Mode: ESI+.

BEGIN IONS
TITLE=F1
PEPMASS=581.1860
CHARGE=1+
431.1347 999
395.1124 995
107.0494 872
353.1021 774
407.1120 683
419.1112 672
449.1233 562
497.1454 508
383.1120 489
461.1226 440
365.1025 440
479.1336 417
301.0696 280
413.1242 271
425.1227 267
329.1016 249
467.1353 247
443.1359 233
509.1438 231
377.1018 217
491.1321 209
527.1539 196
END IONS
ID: Level 3: related to the [M+H-H2O]+ ion of 1-[2,4,6-Trihydroxy-3,5-bis(beta-D-glucopyranosyl)phenyl]-3-phenyl-1-propanone, O=C(CCc1ccccc1)c1c(O)c(C2OC(CO)C(O)C(O)C2O)c(O)c(C2OC(CO)C(O)C(O)C2O)c1O, with +O (+15.9949 Da). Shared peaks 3, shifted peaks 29. That gives C27H33O14+. Probably an extra oxygen (hydroxylated or oxidized form); the site is not known. The formula is firmer than the structure. It comes off at 262 s.
Fragment ions: 107.0494 = C7H7O+; 329.1016 = C18H17O6+; 353.1021 = C20H17O6+; 383.1120 = C21H19O7+; 413.1242 = C22H21O8+; 419.1112 = C24H19O7+; 431.1347 = C22H23O9+; 443.1359 = C23H23O9+; 449.1233 = C25H21O8+; 467.1353 = C25H23O9+; 479.1336 = C26H23O9+; 491.1321 = C27H23O9+ (H10O5 lost); 497.1454 = C26H25O10+ (CH8O4 lost); 509.1438 = C27H25O10+ (H8O4 lost); 527.1539 = C27H27O11+ (3 H2O lost)

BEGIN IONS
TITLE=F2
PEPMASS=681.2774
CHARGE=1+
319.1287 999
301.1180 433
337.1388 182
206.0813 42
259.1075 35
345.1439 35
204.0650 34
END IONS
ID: Unknown. It comes off at 267 s.

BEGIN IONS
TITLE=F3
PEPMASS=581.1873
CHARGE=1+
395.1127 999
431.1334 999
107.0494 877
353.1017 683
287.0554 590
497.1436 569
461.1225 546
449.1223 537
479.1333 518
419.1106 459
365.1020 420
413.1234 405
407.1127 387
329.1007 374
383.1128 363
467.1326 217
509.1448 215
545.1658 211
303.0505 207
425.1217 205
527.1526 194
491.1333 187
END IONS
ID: Level 3: related to the [M+H-H2O]+ ion of 1-[2,4,6-Trihydroxy-3,5-bis(beta-D-glucopyranosyl)phenyl]-3-phenyl-1-propanone, O=C(CCc1ccccc1)c1c(O)c(C2OC(CO)C(O)C(O)C2O)c(O)c(C2OC(CO)C(O)C(O)C2O)c1O, with +O (+15.9949 Da). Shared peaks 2, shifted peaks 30. Ion formula C27H33O14+. Probably an extra oxygen (hydroxylated or oxidized form); the site is not known. The formula is firmer than the structure. It comes off at 269 s.
Fragment ions: 107.0494 = C7H7O+; 287.0554 = C15H11O6+; 329.1007 = C18H17O6+; 353.1017 = C20H17O6+; 383.1128 = C21H19O7+; 413.1234 = C22H21O8+; 431.1334 = C22H23O9+; 449.1223 = C25H21O8+; 467.1326 = C25H23O9+; 479.1333 = C26H23O9+; 491.1333 = C27H23O9+ (H10O5 lost); 497.1436 = C26H25O10+ (CH8O4 lost); 509.1448 = C27H25O10+ (H8O4 lost); 527.1526 = C27H27O11+ (3 H2O lost); 545.1658 = C27H29O12+ (2 H2O lost)

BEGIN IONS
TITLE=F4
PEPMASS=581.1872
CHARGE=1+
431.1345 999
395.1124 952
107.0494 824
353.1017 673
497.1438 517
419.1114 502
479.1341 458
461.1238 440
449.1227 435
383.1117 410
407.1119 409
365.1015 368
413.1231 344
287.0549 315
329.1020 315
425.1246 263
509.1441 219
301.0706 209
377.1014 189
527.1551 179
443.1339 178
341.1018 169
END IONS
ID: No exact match. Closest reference: 1-[2,4,6-Trihydroxy-3,5-bis(beta-D-glucopyranosyl)phenyl]-3-phenyl-1-propanone, O=C(CCc1ccccc1)c1c(O)c(C2OC(CO)C(O)C(O)C2O)c(O)c(C2OC(CO)C(O)C(O)C2O)c1O ([M+H-H2O]+ 565.1916), shifted by +15.9949 (+O). (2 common, 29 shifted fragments) That gives C27H33O14+. The link is tentative. It comes off at 270 s.
Fragment ions: 107.0494 = C7H7O+; 287.0549 = C15H11O6+; 329.1020 = C18H17O6+; 341.1018 = C19H17O6+; 353.1017 = C20H17O6+; 383.1117 = C21H19O7+; 419.1114 = C24H19O7+; 431.1345 = C22H23O9+; 443.1339 = C23H23O9+; 449.1227 = C25H21O8+; 479.1341 = C26H23O9+; 497.1438 = C26H25O10+ (CH8O4 lost); 509.1441 = C27H25O10+ (H8O4 lost); 527.1551 = C27H27O11+ (3 H2O lost)

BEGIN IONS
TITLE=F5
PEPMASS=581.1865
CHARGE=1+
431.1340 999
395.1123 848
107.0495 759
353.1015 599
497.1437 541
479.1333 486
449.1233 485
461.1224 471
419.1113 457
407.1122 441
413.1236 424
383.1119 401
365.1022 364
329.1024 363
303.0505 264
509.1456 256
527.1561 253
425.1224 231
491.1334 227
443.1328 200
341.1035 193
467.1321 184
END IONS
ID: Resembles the [M+H-H2O]+ spectrum of 1-[2,4,6-Trihydroxy-3,5-bis(beta-D-glucopyranosyl)phenyl]-3-phenyl-1-propanone (O=C(CCc1ccccc1)c1c(O)c(C2OC(CO)C(O)C(O)C2O)c(O)c(C2OC(CO)C(O)C(O)C2O)c1O, m/z 565.1916); the precursor differs by +O. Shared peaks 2, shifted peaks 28. That gives C27H33O14+. The formula is firmer than the structure. It comes off at 271 s.
Fragment ions: 107.0495 = C7H7O+; 329.1024 = C18H17O6+; 341.1035 = C19H17O6+; 353.1015 = C20H17O6+; 383.1119 = C21H19O7+; 413.1236 = C22H21O8+; 419.1113 = C24H19O7+; 431.1340 = C22H23O9+; 443.1328 = C23H23O9+; 449.1233 = C25H21O8+; 467.1321 = C25H23O9+; 479.1333 = C26H23O9+; 491.1334 = C27H23O9+ (H10O5 lost); 497.1437 = C26H25O10+ (CH8O4 lost); 509.1456 = C27H25O10+ (H8O4 lost); 527.1561 = C27H27O11+ (3 H2O lost)

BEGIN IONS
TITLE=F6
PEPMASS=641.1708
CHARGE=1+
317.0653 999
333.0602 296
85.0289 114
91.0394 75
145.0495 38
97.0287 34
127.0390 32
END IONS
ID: C28H32O17, [M+H]+: RH-Mpap or an isomer (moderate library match). COc1cc(O)c2c(=O)c(OC3OC(CO)C(O)C(O)C3OC3OC(CO)C(O)C(O)C3O)c(-c3ccc(O)c(O)c3)oc2c1. Class: Flavonoids. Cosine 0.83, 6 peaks. It comes off at 276 s.
Fragment ions: 85.0289 = C4H5O2+; 91.0394 = C3H7O3+; 97.0287 = C5H5O2+; 127.0390 = C6H7O3+; 317.0653 = C16H13O7+

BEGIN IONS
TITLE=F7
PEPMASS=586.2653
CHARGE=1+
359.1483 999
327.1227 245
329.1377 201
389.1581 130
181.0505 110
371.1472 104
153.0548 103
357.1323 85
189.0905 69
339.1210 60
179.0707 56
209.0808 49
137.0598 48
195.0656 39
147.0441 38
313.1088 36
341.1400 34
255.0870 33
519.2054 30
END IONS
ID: Unknown. It comes off at 285 s.

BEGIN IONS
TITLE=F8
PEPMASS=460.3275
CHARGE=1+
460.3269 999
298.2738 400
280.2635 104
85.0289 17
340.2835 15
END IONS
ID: Composition C24H46NO7+; not identified further. Confidence 0.99. It comes off at 286 s.
Fragment ions: 85.0289 = C4H5O2+; 280.2635 = C18H34NO+; 298.2738 = C18H36NO2+; 460.3269 = precursor

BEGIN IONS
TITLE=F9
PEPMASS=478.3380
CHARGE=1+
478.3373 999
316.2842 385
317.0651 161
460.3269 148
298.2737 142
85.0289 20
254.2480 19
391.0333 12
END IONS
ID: C24H48NO8+; most likely C24H47NO8 as [M+H]+. No structure assigned. Confidence 0.95. It comes off at 289 s.
Fragment ions: 85.0289 = C4H5O2+; 254.2480 = C16H32NO+; 298.2737 = C18H36NO2+; 316.2842 = C18H38NO3+; 460.3269 = C24H46NO7+ (H2O lost); 478.3373 = precursor

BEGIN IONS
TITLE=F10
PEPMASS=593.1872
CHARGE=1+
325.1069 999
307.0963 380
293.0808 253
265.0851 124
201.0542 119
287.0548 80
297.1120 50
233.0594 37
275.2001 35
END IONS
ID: C28H33O14+; most likely C28H32O14 as [M+H]+. No structure assigned. Confidence 0.92. It comes off at 291 s.
Fragment ions: 201.0542 = C12H9O3+; 265.0851 = C17H13O3+; 287.0548 = C15H11O6+; 293.0808 = C18H13O4+; 297.1120 = C18H17O4+; 307.0963 = C19H15O4+; 325.1069 = C19H17O5+

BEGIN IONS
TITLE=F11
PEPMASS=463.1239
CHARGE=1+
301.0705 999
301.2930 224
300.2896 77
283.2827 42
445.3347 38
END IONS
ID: Composition C22H23O11+; not identified further. Confidence 0.96. It comes off at 296 s.
Fragment ions: 301.0705 = C16H13O6+

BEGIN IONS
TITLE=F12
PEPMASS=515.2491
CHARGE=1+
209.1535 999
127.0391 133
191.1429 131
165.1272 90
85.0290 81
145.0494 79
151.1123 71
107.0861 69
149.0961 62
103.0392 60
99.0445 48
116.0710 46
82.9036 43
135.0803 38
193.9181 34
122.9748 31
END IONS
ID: Composition C25H39O11+; not identified further. Likely class: Saccharolipids. Confidence 1.00. It comes off at 299 s.
Fragment ions: 85.0290 = C4H5O2+; 99.0445 = C5H7O2+; 103.0392 = C4H7O3+; 107.0861 = C8H11+; 127.0391 = C6H7O3+; 145.0494 = C6H9O4+; 149.0961 = C10H13O+; 151.1123 = C10H15O+; 165.1272 = C11H17O+; 191.1429 = C13H19O+; 209.1535 = C13H21O2+

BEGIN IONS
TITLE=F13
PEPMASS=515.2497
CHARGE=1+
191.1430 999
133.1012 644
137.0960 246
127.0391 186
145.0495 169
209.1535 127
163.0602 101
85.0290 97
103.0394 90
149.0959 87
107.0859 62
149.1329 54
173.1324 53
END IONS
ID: Composition C25H39O11+; not identified further. Confidence 1.00. It comes off at 302 s.
Fragment ions: 85.0290 = C4H5O2+; 103.0394 = C4H7O3+; 107.0859 = C8H11+; 127.0391 = C6H7O3+; 133.1012 = C10H13+; 137.0960 = C9H13O+; 145.0495 = C6H9O4+; 149.0959 = C10H13O+; 149.1329 = C11H17+; 163.0602 = C6H11O5+; 173.1324 = C13H17+; 191.1430 = C13H19O+; 209.1535 = C13H21O2+

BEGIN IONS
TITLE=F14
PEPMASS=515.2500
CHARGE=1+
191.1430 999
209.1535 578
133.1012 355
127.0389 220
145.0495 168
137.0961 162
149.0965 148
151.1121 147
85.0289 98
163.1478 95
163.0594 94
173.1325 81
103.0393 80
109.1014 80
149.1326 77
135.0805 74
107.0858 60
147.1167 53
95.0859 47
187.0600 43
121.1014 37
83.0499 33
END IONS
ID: Composition C25H39O11+; not identified further. Likely class: Saccharolipids. Confidence 1.00. It comes off at 303 s.
Fragment ions: 85.0289 = C4H5O2+; 95.0859 = C7H11+; 103.0393 = C4H7O3+; 107.0858 = C8H11+; 109.1014 = C8H13+; 127.0389 = C6H7O3+; 133.1012 = C10H13+; 135.0805 = C9H11O+; 137.0961 = C9H13O+; 145.0495 = C6H9O4+; 147.1167 = C11H15+; 149.0965 = C10H13O+; 149.1326 = C11H17+; 151.1121 = C10H15O+; 163.0594 = C6H11O5+; 163.1478 = C12H19+; 173.1325 = C13H17+; 187.0600 = C8H11O5+; 191.1430 = C13H19O+; 209.1535 = C13H21O2+

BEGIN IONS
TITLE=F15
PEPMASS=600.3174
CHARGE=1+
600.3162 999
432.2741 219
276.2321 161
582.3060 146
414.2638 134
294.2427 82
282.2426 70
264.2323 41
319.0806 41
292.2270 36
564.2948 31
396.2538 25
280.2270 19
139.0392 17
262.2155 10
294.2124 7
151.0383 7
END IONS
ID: Tentative composition C33H46NO9+. Confidence 0.64. It comes off at 305 s.
Fragment ions: 139.0392 = C7H7O3+; 262.2155 = C17H28NO+; 264.2323 = C17H30NO+; 276.2321 = C18H30NO+; 280.2270 = C17H30NO2+; 282.2426 = C17H32NO2+; 292.2270 = C18H30NO2+; 294.2427 = C18H32NO2+; 319.0806 = C16H15O7+; 396.2538 = C25H34NO3+; 414.2638 = C25H36NO4+; 432.2741 = C25H38NO5+; 564.2948 = C33H42NO7+ (2 H2O lost); 582.3060 = C33H44NO8+ (H2O lost); 600.3162 = precursor

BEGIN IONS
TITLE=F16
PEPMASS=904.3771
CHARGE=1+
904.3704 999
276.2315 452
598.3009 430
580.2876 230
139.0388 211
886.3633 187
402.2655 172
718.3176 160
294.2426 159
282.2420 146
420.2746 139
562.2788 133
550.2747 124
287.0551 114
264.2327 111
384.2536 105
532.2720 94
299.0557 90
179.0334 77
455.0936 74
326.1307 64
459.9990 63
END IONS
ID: Unknown. It comes off at 310 s.

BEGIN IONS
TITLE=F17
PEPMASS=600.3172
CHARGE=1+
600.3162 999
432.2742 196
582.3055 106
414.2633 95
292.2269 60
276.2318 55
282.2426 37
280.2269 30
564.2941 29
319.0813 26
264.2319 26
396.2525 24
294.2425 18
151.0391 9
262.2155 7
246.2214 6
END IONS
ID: Tentative composition C33H46NO9+. Confidence 0.64. It comes off at 310 s.
Fragment ions: 151.0391 = C8H7O3+; 264.2319 = C17H30NO+; 276.2318 = C18H30NO+; 280.2269 = C17H30NO2+; 282.2426 = C17H32NO2+; 292.2269 = C18H30NO2+; 294.2425 = C18H32NO2+; 319.0813 = C16H15O7+; 396.2525 = C25H34NO3+; 414.2633 = C25H36NO4+; 432.2742 = C25H38NO5+; 564.2941 = C33H42NO7+ (2 H2O lost); 582.3055 = C33H44NO8+ (H2O lost); 600.3162 = precursor

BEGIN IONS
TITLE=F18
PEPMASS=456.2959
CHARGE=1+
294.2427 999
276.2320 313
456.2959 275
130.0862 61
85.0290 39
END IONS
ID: Tentative composition C24H42NO7+. Confidence 0.82. It comes off at 310 s.
Fragment ions: 130.0862 = C6H12NO2+; 276.2320 = C18H30NO+; 294.2427 = C18H32NO2+; 456.2959 = precursor

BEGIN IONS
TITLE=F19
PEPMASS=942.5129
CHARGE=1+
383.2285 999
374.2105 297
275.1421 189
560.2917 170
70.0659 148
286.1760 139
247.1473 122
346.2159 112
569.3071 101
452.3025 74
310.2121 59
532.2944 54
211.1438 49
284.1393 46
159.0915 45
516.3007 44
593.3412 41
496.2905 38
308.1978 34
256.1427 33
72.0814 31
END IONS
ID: Not annotated. It comes off at 311 s.

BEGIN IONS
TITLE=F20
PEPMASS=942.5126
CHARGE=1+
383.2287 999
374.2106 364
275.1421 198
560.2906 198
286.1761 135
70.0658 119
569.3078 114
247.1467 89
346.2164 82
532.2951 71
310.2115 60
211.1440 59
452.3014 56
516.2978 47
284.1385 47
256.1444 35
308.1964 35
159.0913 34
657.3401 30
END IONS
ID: Unassigned. It comes off at 312 s.

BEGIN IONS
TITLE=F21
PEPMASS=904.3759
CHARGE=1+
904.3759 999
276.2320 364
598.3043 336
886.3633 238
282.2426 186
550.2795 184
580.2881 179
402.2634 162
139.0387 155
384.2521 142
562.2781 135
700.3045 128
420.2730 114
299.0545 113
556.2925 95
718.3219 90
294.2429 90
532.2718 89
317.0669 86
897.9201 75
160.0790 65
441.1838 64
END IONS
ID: No confident match or formula. It comes off at 312 s.

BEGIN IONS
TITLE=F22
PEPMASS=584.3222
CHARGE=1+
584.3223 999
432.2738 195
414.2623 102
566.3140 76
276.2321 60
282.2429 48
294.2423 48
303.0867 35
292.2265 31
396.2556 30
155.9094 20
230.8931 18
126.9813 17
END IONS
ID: Tentative composition C33H46NO8+. Confidence 0.83. It comes off at 314 s.
Fragment ions: 276.2321 = C18H30NO+; 282.2429 = C17H32NO2+; 292.2265 = C18H30NO2+; 294.2423 = C18H32NO2+; 303.0867 = C16H15O6+; 396.2556 = C25H34NO3+; 432.2738 = C25H38NO5+; 566.3140 = C33H44NO7+ (H2O lost); 584.3223 = precursor

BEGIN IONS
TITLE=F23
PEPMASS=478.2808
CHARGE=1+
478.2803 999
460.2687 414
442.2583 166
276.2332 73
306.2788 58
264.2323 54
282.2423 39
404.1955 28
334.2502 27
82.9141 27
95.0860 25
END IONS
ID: Tentative composition C26H40NO7+. Confidence 0.78. It comes off at 318 s.
Fragment ions: 95.0860 = C7H11+; 264.2323 = C17H30NO+; 276.2332 = C18H30NO+; 282.2423 = C17H32NO2+; 306.2788 = C20H36NO+; 442.2583 = C26H36NO5+ (2 H2O lost); 460.2687 = C26H38NO6+ (H2O lost); 478.2803 = precursor
Structure candidates for C26H39NO7 [M+H]+, most likely first: 12% COC1=C(CO)C(=O)OC1=C1OC2=CCCN3C(C(O)CCCC(C)C)CCCC3C2C1CO; 88% not listed

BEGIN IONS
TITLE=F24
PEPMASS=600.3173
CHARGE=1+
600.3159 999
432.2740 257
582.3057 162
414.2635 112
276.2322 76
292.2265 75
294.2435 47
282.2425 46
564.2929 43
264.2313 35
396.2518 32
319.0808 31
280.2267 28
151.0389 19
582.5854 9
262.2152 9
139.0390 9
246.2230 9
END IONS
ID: Tentative composition C33H46NO9+. Confidence 0.64. It comes off at 321 s.
Fragment ions: 151.0389 = C8H7O3+; 264.2313 = C17H30NO+; 276.2322 = C18H30NO+; 280.2267 = C17H30NO2+; 282.2425 = C17H32NO2+; 292.2265 = C18H30NO2+; 294.2435 = C18H32NO2+; 319.0808 = C16H15O7+; 414.2635 = C25H36NO4+; 432.2740 = C25H38NO5+; 582.3057 = C33H44NO8+ (H2O lost); 600.3159 = precursor

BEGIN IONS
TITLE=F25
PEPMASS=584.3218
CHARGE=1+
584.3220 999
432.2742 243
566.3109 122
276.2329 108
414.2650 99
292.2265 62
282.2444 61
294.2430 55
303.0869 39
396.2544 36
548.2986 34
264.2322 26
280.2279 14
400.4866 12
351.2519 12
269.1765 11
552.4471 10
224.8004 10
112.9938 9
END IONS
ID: Tentative composition C33H46NO8+. Confidence 0.83. It comes off at 323 s.
Fragment ions: 264.2322 = C17H30NO+; 276.2329 = C18H30NO+; 280.2279 = C17H30NO2+; 282.2444 = C17H32NO2+; 292.2265 = C18H30NO2+; 294.2430 = C18H32NO2+; 303.0869 = C16H15O6+; 351.2519 = C21H35O4+; 396.2544 = C25H34NO3+; 414.2650 = C25H36NO4+; 432.2742 = C25H38NO5+; 548.2986 = C33H42NO6+ (2 H2O lost); 566.3109 = C33H44NO7+ (H2O lost); 584.3220 = precursor

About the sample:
Species: Neptunia lutea
Instrument: Orbitrap Fusion
Setting: botanical garden, adult live plants
Data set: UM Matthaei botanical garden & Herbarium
